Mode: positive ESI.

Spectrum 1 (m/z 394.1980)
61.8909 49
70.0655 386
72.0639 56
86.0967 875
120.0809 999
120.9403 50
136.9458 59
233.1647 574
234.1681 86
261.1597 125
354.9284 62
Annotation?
C19H28N3O6+; most likely C19H27N3O6 as [M+H]+. No structure assigned. Retention 2.2 min.
Possible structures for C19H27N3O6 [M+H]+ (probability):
  Ile-Phe-Asp, CCC(C)C(N)C(=O)NC(Cc1ccccc1)C(=O)NC(CC(=O)O)C(=O)O (51%)
  Leu-Phe-Asp, CC(C)CC(N)C(=O)NC(Cc1ccccc1)C(=O)NC(CC(=O)O)C(=O)O (9%)
  none of these (40%)
Fragment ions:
  m/z 70.0655 C4H8N+
  m/z 86.0967 C5H12N+
  m/z 120.0809 C8H10N+
  m/z 233.1647 C14H21N2O+
  m/z 261.1597 C15H21N2O2+

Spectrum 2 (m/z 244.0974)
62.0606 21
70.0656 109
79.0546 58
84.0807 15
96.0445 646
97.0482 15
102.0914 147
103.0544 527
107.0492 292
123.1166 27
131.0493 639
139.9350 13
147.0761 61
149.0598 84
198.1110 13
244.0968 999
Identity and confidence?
Composition C14H14NO3+; not identified further. Likely class: Phenylpropanoic acids. Retention 2.2 min.
Possible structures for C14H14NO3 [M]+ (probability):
  2-(3-hydroxypyridin-1-ium-1-yl)-3-phenylpropanoate, O=C(O)C(Cc1ccccc1)[n+]1cccc(O)c1 (30%)
  none of these (70%)
Fragment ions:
  m/z 70.0656 C4H8N+
  m/z 79.0546 C6H7+
  m/z 96.0445 C5H6NO+
  m/z 103.0544 C8H7+
  m/z 107.0492 C7H7O+
  m/z 131.0493 C9H7O+
  m/z 149.0598 C9H9O2+
  m/z 244.0968 precursor

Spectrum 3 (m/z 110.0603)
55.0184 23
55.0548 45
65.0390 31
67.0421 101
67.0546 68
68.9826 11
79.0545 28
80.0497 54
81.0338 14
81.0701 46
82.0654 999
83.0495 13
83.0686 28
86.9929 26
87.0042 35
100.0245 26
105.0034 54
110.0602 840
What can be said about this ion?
Composition C6H8NO+; not identified further. Retention 2.2 min.
Fragment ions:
  m/z 55.0548 C4H7+
  m/z 67.0546 C5H7+
  m/z 80.0497 C5H6N+
  m/z 82.0654 C5H8N+
  m/z 110.0602 precursor

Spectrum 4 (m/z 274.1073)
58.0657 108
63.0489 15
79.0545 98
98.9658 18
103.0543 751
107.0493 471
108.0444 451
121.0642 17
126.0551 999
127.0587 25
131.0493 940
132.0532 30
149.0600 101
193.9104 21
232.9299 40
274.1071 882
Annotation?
Composition C15H16NO4+; not identified further. Retention 2.2 min.
Possible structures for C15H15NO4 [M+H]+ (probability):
  Cc1cc(O)cc(=O)n1C(Cc1ccccc1)C(=O)O (15%)
  Cc1c(O)c(=O)ccn1C(Cc1ccccc1)C(=O)O (15%)
  none of these (70%)
Fragment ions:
  m/z 58.0657 C3H8N+
  m/z 79.0545 C6H7+
  m/z 103.0543 C8H7+
  m/z 107.0493 C7H7O+
  m/z 108.0444 C6H6NO+
  m/z 126.0551 C6H8NO2+
  m/z 131.0493 C9H7O+
  m/z 149.0600 C9H9O2+
  m/z 274.1071 precursor

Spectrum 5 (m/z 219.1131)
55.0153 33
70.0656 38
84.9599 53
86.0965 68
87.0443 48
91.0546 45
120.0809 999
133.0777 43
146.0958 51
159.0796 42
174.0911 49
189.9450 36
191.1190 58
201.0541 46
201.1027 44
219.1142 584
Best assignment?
Composition C12H15N2O2+; not identified further. Retention 2.3 min.
Possible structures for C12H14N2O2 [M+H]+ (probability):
  Cyclo(L-Phe-Ala), CC1NC(=O)C(Cc2ccccc2)NC1=O (46%)
  none of these (54%)
Fragment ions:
  m/z 87.0443 C4H7O2+
  m/z 91.0546 C7H7+
  m/z 120.0809 C8H10N+
  m/z 146.0958 C10H12N+
  m/z 174.0911 C11H12NO+
  m/z 191.1190 C11H15N2O+
  m/z 201.1027 C12H13N2O+
  m/z 219.1142 precursor

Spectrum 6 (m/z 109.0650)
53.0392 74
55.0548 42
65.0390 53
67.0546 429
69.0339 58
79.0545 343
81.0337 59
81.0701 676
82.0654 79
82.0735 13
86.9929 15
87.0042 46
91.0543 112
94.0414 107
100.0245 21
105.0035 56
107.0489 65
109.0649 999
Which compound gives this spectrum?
C7H9O+; most likely C7H8O as [M+H]+. No structure assigned. Retention 2.3 min.
Fragment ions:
  m/z 53.0392 C4H5+
  m/z 55.0548 C4H7+
  m/z 65.0390 C5H5+
  m/z 67.0546 C5H7+
  m/z 69.0339 C4H5O+
  m/z 79.0545 C6H7+
  m/z 81.0337 C5H5O+
  m/z 81.0701 C6H9+
  m/z 91.0543 C7H7+
  m/z 94.0414 C6H6O+•
  m/z 109.0649 precursor

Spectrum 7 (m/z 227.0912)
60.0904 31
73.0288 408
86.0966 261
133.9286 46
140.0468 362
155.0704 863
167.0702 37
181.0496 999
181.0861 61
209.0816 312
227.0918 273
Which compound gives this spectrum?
Best formula C11H14O5 as [M+H]+; not identified further. Retention 2.4 min.
Fragment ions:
  m/z 73.0288 C3H5O2+
  m/z 140.0468 C7H8O3+•
  m/z 155.0704 C8H11O3+
  m/z 181.0496 C9H9O4+
  m/z 181.0861 C10H13O3+
  m/z 209.0816 C11H13O4+
  m/z 227.0918 precursor

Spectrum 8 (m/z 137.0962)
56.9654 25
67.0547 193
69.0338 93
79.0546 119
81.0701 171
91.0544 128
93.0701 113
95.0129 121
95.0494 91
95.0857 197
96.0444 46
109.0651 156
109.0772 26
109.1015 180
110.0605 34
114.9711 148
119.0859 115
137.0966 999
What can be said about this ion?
Composition C9H13O+; not identified further. Retention 2.4 min.
Fragment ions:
  m/z 67.0547 C5H7+
  m/z 69.0338 C4H5O+
  m/z 79.0546 C6H7+
  m/z 81.0701 C6H9+
  m/z 91.0544 C7H7+
  m/z 93.0701 C7H9+
  m/z 95.0494 C6H7O+
  m/z 95.0857 C7H11+
  m/z 109.0651 C7H9O+
  m/z 109.1015 C8H13+
  m/z 119.0859 C9H11+
  m/z 137.0966 precursor

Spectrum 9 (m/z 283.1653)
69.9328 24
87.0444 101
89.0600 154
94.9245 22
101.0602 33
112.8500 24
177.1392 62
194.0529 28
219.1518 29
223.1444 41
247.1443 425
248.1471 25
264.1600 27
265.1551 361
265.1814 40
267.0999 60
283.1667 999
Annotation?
C14H23N2O4+; most likely C14H22N2O4 as [M+H]+. No structure assigned. Retention 2.5 min.
Fragment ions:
  m/z 87.0444 C4H7O2+
  m/z 101.0602 C5H9O2+
  m/z 177.1392 C11H17N2+
  m/z 223.1444 C12H19N2O2+
  m/z 247.1443 C14H19N2O2+
  m/z 265.1551 C14H21N2O3+
  m/z 283.1667 precursor

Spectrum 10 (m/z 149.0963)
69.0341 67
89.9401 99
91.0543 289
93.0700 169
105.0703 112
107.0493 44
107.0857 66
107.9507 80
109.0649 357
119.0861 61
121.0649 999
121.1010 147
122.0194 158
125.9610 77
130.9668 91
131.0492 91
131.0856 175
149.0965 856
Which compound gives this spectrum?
Composition C10H13O+; not identified further. Retention 2.5 min.
Fragment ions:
  m/z 69.0341 C4H5O+
  m/z 91.0543 C7H7+
  m/z 93.0700 C7H9+
  m/z 105.0703 C8H9+
  m/z 107.0493 C7H7O+
  m/z 107.0857 C8H11+
  m/z 109.0649 C7H9O+
  m/z 119.0861 C9H11+
  m/z 121.0649 C8H9O+
  m/z 121.1010 C9H13+
  m/z 131.0856 C10H11+
  m/z 149.0965 precursor

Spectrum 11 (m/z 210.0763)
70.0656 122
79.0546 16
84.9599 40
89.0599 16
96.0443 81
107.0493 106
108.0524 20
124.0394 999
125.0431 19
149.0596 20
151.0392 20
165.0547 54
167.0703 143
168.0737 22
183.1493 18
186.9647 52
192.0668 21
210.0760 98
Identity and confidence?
C10H12NO4+; most likely C10H11NO4 as [M+H]+. No structure assigned. Retention 2.5 min.
Fragment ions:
  m/z 70.0656 C4H8N+
  m/z 96.0443 C5H6NO+
  m/z 107.0493 C7H7O+
  m/z 124.0394 C6H6NO2+
  m/z 165.0547 C9H9O3+
  m/z 167.0703 C9H11O3+
  m/z 210.0760 precursor

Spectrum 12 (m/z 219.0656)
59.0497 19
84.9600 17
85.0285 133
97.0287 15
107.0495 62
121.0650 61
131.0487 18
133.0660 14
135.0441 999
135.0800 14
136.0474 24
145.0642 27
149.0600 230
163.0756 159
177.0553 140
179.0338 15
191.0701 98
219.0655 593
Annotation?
Composition C12H11O4+; not identified further. Retention 2.5 min.
Fragment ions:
  m/z 85.0285 C4H5O2+
  m/z 107.0495 C7H7O+
  m/z 121.0650 C8H9O+
  m/z 135.0441 C8H7O2+
  m/z 149.0600 C9H9O2+
  m/z 163.0756 C10H11O2+
  m/z 177.0553 C10H9O3+
  m/z 191.0701 C11H11O3+
  m/z 219.0655 precursor

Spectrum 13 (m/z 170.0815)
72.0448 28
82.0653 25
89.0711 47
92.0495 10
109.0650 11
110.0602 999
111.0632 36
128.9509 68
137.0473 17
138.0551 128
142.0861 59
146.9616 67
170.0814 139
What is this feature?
Composition C8H12NO3+; not identified further. Retention 2.6 min.
Fragment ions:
  m/z 110.0602 C6H8NO+
  m/z 138.0551 C7H8NO2+
  m/z 142.0861 C7H12NO2+
  m/z 170.0814 precursor

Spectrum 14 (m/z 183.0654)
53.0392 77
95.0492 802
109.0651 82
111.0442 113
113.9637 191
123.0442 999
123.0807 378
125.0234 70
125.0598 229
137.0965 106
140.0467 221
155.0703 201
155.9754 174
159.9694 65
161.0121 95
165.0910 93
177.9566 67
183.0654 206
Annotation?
Formula C9H10O4, ion [M+H]+. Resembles Syringaldehyde (COc1cc(C=O)cc(OC)c1O) but not peak for peak; possibly an isomer. Compound class: Benzenoids / Phenols. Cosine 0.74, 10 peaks. Retention 2.7 min.
Fragment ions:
  m/z 53.0392 C4H5+
  m/z 95.0492 C6H7O+
  m/z 123.0442 C7H7O2+
  m/z 140.0467 C7H8O3+•
  m/z 155.0703 C8H11O3+
  m/z 183.0654 precursor

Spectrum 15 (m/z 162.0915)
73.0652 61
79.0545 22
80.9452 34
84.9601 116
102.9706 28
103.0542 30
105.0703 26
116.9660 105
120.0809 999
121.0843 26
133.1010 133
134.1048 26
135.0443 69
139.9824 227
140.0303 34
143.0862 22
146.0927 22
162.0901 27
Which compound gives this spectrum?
Composition C10H12NO+; not identified further. Retention 2.7 min.
Fragment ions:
  m/z 73.0652 C4H9O+
  m/z 120.0809 C8H10N+
  m/z 162.0901 precursor

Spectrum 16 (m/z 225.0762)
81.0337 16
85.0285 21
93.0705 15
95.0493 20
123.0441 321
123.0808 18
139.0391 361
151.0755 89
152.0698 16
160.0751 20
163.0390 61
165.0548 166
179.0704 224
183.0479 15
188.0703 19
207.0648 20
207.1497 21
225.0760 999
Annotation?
C11H13O5+; most likely C11H12O5 as [M+H]+. No structure assigned. Retention 2.7 min.
Fragment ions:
  m/z 81.0337 C5H5O+
  m/z 85.0285 C4H5O2+
  m/z 93.0705 C7H9+
  m/z 95.0493 C6H7O+
  m/z 123.0441 C7H7O2+
  m/z 123.0808 C8H11O+
  m/z 139.0391 C7H7O3+
  m/z 151.0755 C9H11O2+
  m/z 163.0390 C9H7O3+
  m/z 165.0548 C9H9O3+
  m/z 179.0704 C10H11O3+
  m/z 207.0648 C11H11O4+
  m/z 225.0760 precursor

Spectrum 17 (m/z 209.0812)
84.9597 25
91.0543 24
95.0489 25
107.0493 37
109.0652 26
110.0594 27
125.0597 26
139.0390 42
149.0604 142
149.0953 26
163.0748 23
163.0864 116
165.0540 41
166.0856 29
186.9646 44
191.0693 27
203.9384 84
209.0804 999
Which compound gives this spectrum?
Composition C11H13O4+; not identified further. Retention 2.8 min.
Fragment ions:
  m/z 91.0543 C7H7+
  m/z 95.0489 C6H7O+
  m/z 107.0493 C7H7O+
  m/z 109.0652 C7H9O+
  m/z 125.0597 C7H9O2+
  m/z 139.0390 C7H7O3+
  m/z 149.0604 C9H9O2+
  m/z 163.0748 C10H11O2+
  m/z 165.0540 C9H9O3+
  m/z 209.0804 precursor

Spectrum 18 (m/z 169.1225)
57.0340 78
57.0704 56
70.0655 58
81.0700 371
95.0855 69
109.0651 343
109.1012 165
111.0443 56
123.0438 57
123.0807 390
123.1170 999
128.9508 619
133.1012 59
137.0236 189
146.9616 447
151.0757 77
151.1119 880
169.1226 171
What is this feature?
C10H17O2+; most likely C10H16O2 as [M+H]+. No structure assigned. Retention 2.8 min.
Possible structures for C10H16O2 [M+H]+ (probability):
  CC1COC(=O)C2C(C)CCC12 (9%)
  Geranic acid, CC(C)=CCCC(C)=CC(=O)O (4%)
  1,2,5,6-Tetrahydrocuminic acid, CC(C)C1=CCC(C(=O)O)CC1 (4%)
  none of these (83%)
Fragment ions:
  m/z 57.0340 C3H5O+
  m/z 57.0704 C4H9+
  m/z 81.0700 C6H9+
  m/z 95.0855 C7H11+
  m/z 109.0651 C7H9O+
  m/z 109.1012 C8H13+
  m/z 111.0443 C6H7O2+
  m/z 123.0807 C8H11O+
  m/z 123.1170 C9H15+
  m/z 133.1012 C10H13+
  m/z 151.1119 C10H15O+
  m/z 169.1226 precursor

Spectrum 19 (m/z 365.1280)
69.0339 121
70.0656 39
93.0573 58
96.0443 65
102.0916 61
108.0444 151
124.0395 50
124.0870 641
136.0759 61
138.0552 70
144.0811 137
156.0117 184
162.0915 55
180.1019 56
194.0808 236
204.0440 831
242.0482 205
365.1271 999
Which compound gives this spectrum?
C16H21N4O4S+; most likely C16H20N4O4S as [M+H]+. No structure assigned. Likely class: Benzene and substituted derivatives. Retention 2.9 min.
Fragment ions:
  m/z 69.0339 C4H5O+
  m/z 70.0656 C4H8N+
  m/z 96.0443 C5H6NO+
  m/z 102.0916 C5H12NO+
  m/z 108.0444 C6H6NO+
  m/z 124.0395 C6H6NO2+
  m/z 124.0870 C6H10N3+
  m/z 136.0759 C8H10NO+
  m/z 138.0552 C7H8NO2+
  m/z 144.0811 C10H10N+
  m/z 156.0117 C6H6NO2S+
  m/z 162.0915 C10H12NO+
  m/z 180.1019 C10H14NO2+
  m/z 194.0808 C10H12NO3+
  m/z 242.0482 C10H12NO4S+
  m/z 365.1271 precursor

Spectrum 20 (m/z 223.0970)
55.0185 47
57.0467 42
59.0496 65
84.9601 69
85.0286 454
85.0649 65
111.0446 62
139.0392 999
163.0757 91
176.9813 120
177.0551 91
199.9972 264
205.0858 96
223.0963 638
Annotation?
C12H15O4+; most likely C12H14O4 as [M+H]+. No structure assigned. Retention 2.9 min.
Possible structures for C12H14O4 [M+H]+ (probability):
  Cc1cc2c(c(=O)o1)CC1CCCOC1O2 (29%)
  9a-methyl-2,3,3a,4-tetrahydrofuro[2,3-b]chromene-5,7-diol, CC12OCCC1Cc1c(O)cc(O)cc1O2 (16%)
  Cc1cc2c(c(=O)o1)CC1CCOC1(C)O2 (5%)
  none of these (50%)
Fragment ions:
  m/z 55.0185 C3H3O+
  m/z 59.0496 C3H7O+
  m/z 85.0286 C4H5O2+
  m/z 85.0649 C5H9O+
  m/z 111.0446 C6H7O2+
  m/z 139.0392 C7H7O3+
  m/z 163.0757 C10H11O2+
  m/z 177.0551 C10H9O3+
  m/z 205.0858 C12H13O3+
  m/z 223.0963 precursor

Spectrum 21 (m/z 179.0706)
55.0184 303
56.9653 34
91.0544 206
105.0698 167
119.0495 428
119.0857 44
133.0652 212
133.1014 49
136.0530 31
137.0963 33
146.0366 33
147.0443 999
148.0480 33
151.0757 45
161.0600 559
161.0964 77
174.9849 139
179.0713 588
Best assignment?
[M+H]+, C10H10O3, c1(O)ccc(C=CC=O)cc1OC, Coniferyl aldehyde [level 2]. Belongs to Benzenoids > Phenols. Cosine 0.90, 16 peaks. Retention 3.1 min.
Fragment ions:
  m/z 55.0184 C3H3O+
  m/z 91.0544 C7H7+ benzyl/tropylium
  m/z 105.0698 C8H9+
  m/z 119.0495 C8H7O+
  m/z 133.0652 C9H9O+
  m/z 147.0443 C9H7O2+ coumaroyl acylium
  m/z 151.0757 C9H11O2+
  m/z 161.0600 C10H9O2+
  m/z 179.0713 precursor

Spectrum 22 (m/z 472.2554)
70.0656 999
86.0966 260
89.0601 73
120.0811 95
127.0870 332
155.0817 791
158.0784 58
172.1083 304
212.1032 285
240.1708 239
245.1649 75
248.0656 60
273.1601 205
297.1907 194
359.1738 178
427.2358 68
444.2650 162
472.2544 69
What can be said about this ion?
C24H34N5O5+; most likely C24H33N5O5 as [M+H]+. No structure assigned. Retention 3.3 min.
Possible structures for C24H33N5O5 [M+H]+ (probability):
  CCC(C)C1NC(=O)CNC(=O)C2CCCN2C(=O)CNC(=O)C(Cc2ccccc2)NC1=O (in silico) (8%)
  CC(C)CC1NC(=O)CNC(=O)C2CCCN2C(=O)CNC(=O)C(Cc2ccccc2)NC1=O (in silico) (5%)
  none of these (87%)
Fragment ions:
  m/z 70.0656 C4H8N+
  m/z 86.0966 C5H12N+
  m/z 120.0811 C8H10N+
  m/z 127.0870 C6H11N2O+
  m/z 155.0817 C7H11N2O2+
  m/z 172.1083 C7H14N3O2+
  m/z 212.1032 C9H14N3O3+
  m/z 240.1708 C12H22N3O2+
  m/z 245.1649 C15H21N2O+
  m/z 273.1601 C16H21N2O2+
  m/z 427.2358 C23H31N4O4+
  m/z 472.2544 precursor

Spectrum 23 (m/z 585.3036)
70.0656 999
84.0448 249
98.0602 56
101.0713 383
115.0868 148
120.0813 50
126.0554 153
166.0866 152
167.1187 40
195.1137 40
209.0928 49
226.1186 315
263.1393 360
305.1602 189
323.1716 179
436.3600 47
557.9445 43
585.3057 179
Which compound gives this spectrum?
C29H41N6O7+; most likely C29H40N6O7 as [M+H]+. No structure assigned. Likely class: Polypeptides. Retention 3.3 min.
Possible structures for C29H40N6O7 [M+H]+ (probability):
  NC(=O)CCC(NC(=O)C1CCCN1C(=O)C1CCCN1)C(=O)N1CCCC1C(=O)NC(Cc1ccccc1)C(=O)O (in silico) (22%)
  none of these (78%)
Fragment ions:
  m/z 70.0656 C4H8N+
  m/z 84.0448 C4H6NO+
  m/z 98.0602 C5H8NO+
  m/z 101.0713 C4H9N2O+
  m/z 115.0868 C5H11N2O+
  m/z 120.0813 C8H10N+
  m/z 126.0554 C6H8NO2+
  m/z 166.0866 C9H12NO2+
  m/z 195.1137 C10H15N2O2+
  m/z 209.0928 C10H13N2O3+
  m/z 226.1186 C10H16N3O3+
  m/z 263.1393 C14H19N2O3+
  m/z 323.1716 C15H23N4O4+
  m/z 585.3057 precursor

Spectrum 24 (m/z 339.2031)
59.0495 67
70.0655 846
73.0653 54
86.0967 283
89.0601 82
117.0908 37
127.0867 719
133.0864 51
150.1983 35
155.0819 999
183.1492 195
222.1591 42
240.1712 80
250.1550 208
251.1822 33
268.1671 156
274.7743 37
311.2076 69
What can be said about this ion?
C16H27N4O4+; most likely C16H26N4O4 as [M+H]+. No structure assigned. Likely class: Carboxylic acids and derivatives. Retention 3.4 min.
Fragment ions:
  m/z 59.0495 C3H7O+
  m/z 70.0655 C4H8N+
  m/z 73.0653 C4H9O+
  m/z 86.0967 C5H12N+
  m/z 127.0867 C6H11N2O+
  m/z 155.0819 C7H11N2O2+
  m/z 183.1492 C10H19N2O+
  m/z 240.1712 C12H22N3O2+
  m/z 250.1550 C13H20N3O2+
  m/z 311.2076 C15H27N4O3+

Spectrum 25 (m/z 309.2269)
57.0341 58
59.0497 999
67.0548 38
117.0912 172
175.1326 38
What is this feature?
C15H33O6+; most likely C15H32O6 as [M+H]+. No structure assigned. Likely class: Organooxygen compounds. Retention 3.4 min.
Possible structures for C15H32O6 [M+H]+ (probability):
  PPG (5), CC(O)COC(C)COC(C)COC(C)COC(C)CO (28%)
  CC(O)COCC(C)OC(C)COCC(C)OC(C)CO (8%)
  CC(O)COC(C)COCC(C)OCC(C)OCC(C)O (4%)
  OCCCOCCCOCCCOCCCOCCCO (3%)
  none of these (57%)
Fragment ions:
  m/z 57.0341 C3H5O+
  m/z 59.0497 C3H7O+
  m/z 117.0912 C6H13O2+

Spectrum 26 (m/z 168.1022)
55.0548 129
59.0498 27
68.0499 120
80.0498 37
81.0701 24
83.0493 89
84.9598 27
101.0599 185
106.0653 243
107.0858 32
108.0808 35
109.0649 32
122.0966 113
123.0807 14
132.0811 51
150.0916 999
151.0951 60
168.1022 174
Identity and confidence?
C9H14NO2+; most likely C9H13NO2 as [M+H]+. No structure assigned. Retention 3.5 min.
Possible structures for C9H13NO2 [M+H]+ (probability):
  5-pyrrol-1-ylpentanoic acid, O=C(O)CCCCn1cccc1 (45%)
  3-methyl-4-(1H-pyrrol-2-yl)butanoic acid, CC(CC(=O)O)Cc1ccc[nH]1 (7%)
  3-methyl-4-(1H-pyrrol-3-yl)butanoic acid, CC(CC(=O)O)Cc1cc[nH]c1 (5%)
  3-methyl-4-pyrrol-1-ylbutanoic acid, CC(CC(=O)O)Cn1cccc1 (4%)
  none of these (39%)
Fragment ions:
  m/z 55.0548 C4H7+
  m/z 68.0499 C4H6N+
  m/z 83.0493 C5H7O+
  m/z 101.0599 C5H9O2+
  m/z 106.0653 C7H8N+
  m/z 122.0966 C8H12N+
  m/z 132.0811 C9H10N+
  m/z 150.0916 C9H12NO+
  m/z 168.1022 precursor

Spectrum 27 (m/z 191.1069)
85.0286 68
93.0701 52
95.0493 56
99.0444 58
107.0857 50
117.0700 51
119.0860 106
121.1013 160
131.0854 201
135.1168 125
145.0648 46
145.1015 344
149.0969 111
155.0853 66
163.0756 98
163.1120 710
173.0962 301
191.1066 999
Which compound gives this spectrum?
Composition C12H15O2+; not identified further. Retention 3.5 min.
Fragment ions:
  m/z 85.0286 C4H5O2+
  m/z 93.0701 C7H9+
  m/z 95.0493 C6H7O+
  m/z 99.0444 C5H7O2+
  m/z 107.0857 C8H11+
  m/z 117.0700 C9H9+
  m/z 119.0860 C9H11+
  m/z 121.1013 C9H13+
  m/z 131.0854 C10H11+
  m/z 135.1168 C10H15+
  m/z 145.0648 C10H9O+
  m/z 145.1015 C11H13+
  m/z 149.0969 C10H13O+
  m/z 155.0853 C12H11+
  m/z 163.0756 C10H11O2+
  m/z 163.1120 C11H15O+
  m/z 173.0962 C12H13O+
  m/z 191.1066 precursor

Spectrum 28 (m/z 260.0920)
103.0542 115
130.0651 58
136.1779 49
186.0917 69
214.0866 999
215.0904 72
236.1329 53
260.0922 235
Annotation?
C14H14NO4+; most likely C14H13NO4 as [M+H]+. No structure assigned. Retention 3.6 min.
Fragment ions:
  m/z 103.0542 C8H7+
  m/z 130.0651 C9H8N+
  m/z 186.0917 C12H12NO+
  m/z 214.0866 C13H12NO2+
  m/z 260.0922 precursor

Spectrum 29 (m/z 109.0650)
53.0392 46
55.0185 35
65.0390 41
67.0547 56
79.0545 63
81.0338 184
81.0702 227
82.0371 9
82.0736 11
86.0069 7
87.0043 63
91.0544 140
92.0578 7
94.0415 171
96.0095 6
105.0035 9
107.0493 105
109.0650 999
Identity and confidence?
C7H9O+; most likely C7H8O as [M+H]+. No structure assigned. Retention 3.8 min.
Possible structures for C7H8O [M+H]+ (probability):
  p-cresol, Cc1ccc(O)cc1 (19%)
  O-Cresol, Cc1ccccc1O (10%)
  Cc1cccc(O)c1 (5%)
  Benzyl alcohol, OCc1ccccc1 (4%)
  none of these (62%)
Fragment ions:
  m/z 53.0392 C4H5+
  m/z 55.0185 C3H3O+
  m/z 65.0390 C5H5+
  m/z 67.0547 C5H7+
  m/z 79.0545 C6H7+
  m/z 81.0338 C5H5O+
  m/z 81.0702 C6H9+
  m/z 91.0544 C7H7+
  m/z 94.0415 C6H6O+•
  m/z 109.0650 precursor

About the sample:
Organism: Homo sapiens
Mass spectrometer: Q Exactive
Study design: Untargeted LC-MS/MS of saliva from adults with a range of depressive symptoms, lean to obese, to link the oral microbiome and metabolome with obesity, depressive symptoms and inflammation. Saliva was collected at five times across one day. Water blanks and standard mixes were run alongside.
Sample metadata: extract: 80% methanol; material: saliva; time: waking
Study: SEED - Saliva Dataset
Tags: saliva, human, SEED
